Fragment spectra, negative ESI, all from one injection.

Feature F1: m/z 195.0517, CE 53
59.0137 (377)[C2H3O2- (C4H8O5 lost)] 71.0140 (172)[C3H3O2- (C3H8O5 lost)] 72.9932 (157)[C2HO3- (C4H10O4 lost)] 75.0091 (1000)[C2H3O3- (C4H8O4 lost)] 195.0520 (698)[C6H11O7- precursor]
ID: Composition C6H11O7-; not identified further. Retention time: 13.3 min.

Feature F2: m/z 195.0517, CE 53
59.0137 (514)[C2H3O2- (C4H8O5 lost)] 59.0636 (133) 75.0090 (1000)[C2H3O3- (C4H8O4 lost)] 173.9399 (155) 177.0426 (215) 195.0514 (857)[C6H11O7- precursor]
ID: Composition C6H11O7-; not identified further. Retention time: 13.7 min.

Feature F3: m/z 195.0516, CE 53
59.0137 (473)[C2H3O2- (C4H8O5 lost)] 68.9902 (143) 72.9932 (116)[C2HO3- (C4H10O4 lost)] 75.0090 (1000)[C2H3O3- (C4H8O4 lost)] 129.0204 (161)[C5H5O4- (CH6O3 lost)] 195.0522 (737)[C6H11O7- precursor]
ID: Composition C6H11O7-; not identified further. Retention time: 14.1 min.

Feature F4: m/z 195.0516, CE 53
59.0137 (549)[C2H3O2- (C4H8O5 lost)] 62.9918 (392) 72.9932 (519)[C2HO3- (C4H10O4 lost)] 75.0090 (1000)[C2H3O3- (C4H8O4 lost)] 88.8739 (411) 95.1176 (427) 195.0520 (729)[C6H11O7- precursor]
ID: Composition C6H11O7-; not identified further. Retention time: 14.5 min.

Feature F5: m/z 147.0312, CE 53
57.0344 (296)[C3H5O- (C2H2O4 lost)] 59.0137 (220)[C2H3O2- (C3H4O3 lost)] 85.0301 (612)[C4H5O2- (CH2O3 lost)] 85.1158 (195) 87.0094 (1000)[C3H3O3- (C2H4O2 lost)] 147.0310 (596)[C5H7O5- precursor]
ID: Composition C5H7O5-; not identified further. Retention time: 16.1 min.

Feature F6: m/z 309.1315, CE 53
54.8984 (322) 154.0636 (882)[C6H8N3O2- (C6H9N3O2 lost)] 155.0666 (1000) 211.8505 (386) 273.9914 (407)
ID: Composition C12H17N6O4-; not identified further. Likely class: Carboxylic acids and derivatives. This ion alone may not settle the call. Retention time: 16.2 min.

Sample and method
Sample origin: Rattus norvegicus
Instrument: Thermo Q Exactive Orbitrap
Preparation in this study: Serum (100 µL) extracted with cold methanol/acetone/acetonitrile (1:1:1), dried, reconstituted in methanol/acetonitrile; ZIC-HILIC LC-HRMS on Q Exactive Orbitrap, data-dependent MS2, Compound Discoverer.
Time: 3 weeks treatment
Dose: 15 mg/kg/day
Health: control (group housed)
Material: serum
Treatment: fluoxetine
Data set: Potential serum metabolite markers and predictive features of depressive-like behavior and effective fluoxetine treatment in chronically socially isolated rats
